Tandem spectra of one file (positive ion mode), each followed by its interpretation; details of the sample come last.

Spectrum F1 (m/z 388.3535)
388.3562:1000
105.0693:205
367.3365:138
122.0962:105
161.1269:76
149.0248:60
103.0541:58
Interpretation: Ion formula C26H46NO+; adduct and structure open. Observed at 11.8 min.
Annotated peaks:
103.0541: C8H7+
105.0693: C8H9+
122.0962: C8H12N+
388.3562: C26H46NO+ precursor
Candidates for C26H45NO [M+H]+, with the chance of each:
N-(2-phenylethyl)octadecanamide, CCCCCCCCCCCCCCCCCC(=O)NCCc1ccccc1 (in silico) (13%)
other (87%)

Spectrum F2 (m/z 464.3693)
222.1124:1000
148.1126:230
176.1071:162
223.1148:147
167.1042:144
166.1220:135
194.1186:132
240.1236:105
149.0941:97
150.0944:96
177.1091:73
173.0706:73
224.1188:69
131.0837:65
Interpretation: Ion formula C28H50NO4+; adduct and structure open. Likely class: Fatty Acyls. Observed at 11.5 min.
Annotated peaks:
131.0837: C10H11+
148.1126: C10H14N+
166.1220: C10H16NO+
176.1071: C11H14NO+
194.1186: C11H16NO2+
222.1124: C12H16NO3+
240.1236: C12H18NO4+

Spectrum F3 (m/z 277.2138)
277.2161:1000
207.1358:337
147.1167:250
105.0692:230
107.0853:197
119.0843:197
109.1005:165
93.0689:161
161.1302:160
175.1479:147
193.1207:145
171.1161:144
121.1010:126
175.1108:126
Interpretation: Ion formula C18H29O2+; adduct and structure open. Observed at 5.6 min.
Annotated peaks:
93.0689: C7H9+ (loss of C11H20O2)
105.0692: C8H9+ (loss of C10H20O2)
107.0853: C8H11+ (loss of C10H18O2)
109.1005: C8H13+ (loss of C10H16O2)
119.0843: C9H11+ (loss of C9H18O2)
121.1010: C9H13+ (loss of C9H16O2)
147.1167: C11H15+ (loss of C7H14O2)
175.1108: C12H15O+ (loss of C6H14O)
175.1479: C13H19+ (loss of C5H10O2)
193.1207: C12H17O2+ (loss of C6H12)
207.1358: C13H19O2+ (loss of C5H10)
277.2161: C18H29O2+ precursor

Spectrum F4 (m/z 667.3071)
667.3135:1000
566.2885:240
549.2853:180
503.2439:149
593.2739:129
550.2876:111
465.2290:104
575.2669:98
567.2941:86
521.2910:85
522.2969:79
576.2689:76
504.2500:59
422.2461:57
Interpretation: C38H43N4O7+; most likely C38H42N4O7 as [M+H]+. No structure assigned. Likely class: Tetrapyrroles and derivatives. Observed at 11.2 min.
Annotated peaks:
575.2669: C35H35N4O4+ (loss of C3H8O3)
593.2739: C35H37N4O5+ (loss of C3H6O2)
667.3135: C38H43N4O7+ precursor
Candidates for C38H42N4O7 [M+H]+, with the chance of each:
C=Cc1c(C)c2cc3nc(c4c5nc(cc6[nH]c(cc1[nH]2)c(C)c6CC)C(C)=C5C(=O)OC4(O)C(=O)OCC)C(CCC(=O)OCC)C3C (44%)
COC(=O)CCC1=C(C)C2=NC1=CC1=NC(=Cc3[nH]c(c(=C(C)O)c3C)=CC3=NC(=C2)C(CCC(=O)OC)=C3C)C(C)=C1CCC(=O)OC (6%)
CCOC(=O)CC(O)=c1c(C)c2[nH]c1=CC1=NC(=CC3=NC(=CC4=NC(=C2)C(C)=C4CCC(=O)OC)C(CCC(=O)OC)=C3C)C(C)=C1C (4%)
other (46%)

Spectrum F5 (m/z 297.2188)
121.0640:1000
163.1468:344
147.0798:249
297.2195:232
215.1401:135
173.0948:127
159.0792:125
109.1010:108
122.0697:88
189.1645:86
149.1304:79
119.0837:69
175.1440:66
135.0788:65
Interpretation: Ion formula C21H29O+; adduct and structure open. Likely class: Steroids and steroid derivatives. Observed at 8.6 min.
Annotated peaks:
109.1010: C8H13+ (loss of C13H16O)
119.0837: C9H11+ (loss of C12H18O)
121.0640: C8H9O+ (loss of C13H20)
135.0788: C9H11O+ (loss of C12H18)
147.0798: C10H11O+ (loss of C11H18)
159.0792: C11H11O+ (loss of C10H18)
163.1468: C12H19+ (loss of C9H10O)
173.0948: C12H13O+ (loss of C9H16)
189.1645: C14H21+ (loss of C7H8O)
Candidates, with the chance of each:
CCC1(O)CCC2C3CCC4=CC(=O)C=CC4(C)C3CCC21C as [M+H-H2O]+ (11%)
CC=C1CCC2C3CCC4=CC(=O)C=CC4(C)C3CCC12C as [M+H]+ (7%)
17beta-Hydroxy-7alpha,17-dimethylandrosta-1,4-dien-3-one, CC1CC2=CC(=O)C=CC2(C)C2CCC3(C)C(CCC3(C)O)C12 as [M+H-H2O]+ (5%)
other (77%)

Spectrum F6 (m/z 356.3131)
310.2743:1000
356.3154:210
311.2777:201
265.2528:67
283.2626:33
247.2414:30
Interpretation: C21H42NO3+; most likely C21H41NO3 as [M+H]+. No structure assigned. Observed at 9.1 min.
Annotated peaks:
265.2528: C18H33O+ (loss of C3H9NO2)
310.2743: C19H36NO2+ (loss of C2H6O)
356.3154: C21H42NO3+ precursor

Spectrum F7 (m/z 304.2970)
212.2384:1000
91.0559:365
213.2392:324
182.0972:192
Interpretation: Ion formula C21H38N+; adduct and structure open. Likely class: Benzene and substituted derivatives. Observed at 13.9 min.
Annotated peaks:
91.0559: C7H7+
212.2384: C14H30N+ (loss of C7H8)

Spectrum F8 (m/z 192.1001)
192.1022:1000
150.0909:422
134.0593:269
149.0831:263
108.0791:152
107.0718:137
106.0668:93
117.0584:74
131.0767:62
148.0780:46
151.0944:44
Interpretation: Ion formula C11H14NO2+; adduct and structure open. Observed at 2.9 min.
Annotated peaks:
106.0668: C7H8N+ (loss of C4H6O2)
108.0791: C7H10N+ (loss of C4H4O2)
134.0593: C8H8NO+ (loss of C3H6O)
150.0909: C9H12NO+ (loss of C2H2O)
192.1022: C11H14NO2+ precursor

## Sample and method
Source: Cyanobacteria
MS platform: maXis
Preparation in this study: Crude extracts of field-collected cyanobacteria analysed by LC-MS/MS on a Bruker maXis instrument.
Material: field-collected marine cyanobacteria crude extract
Method: maXis LC-MS/MS
Dataset: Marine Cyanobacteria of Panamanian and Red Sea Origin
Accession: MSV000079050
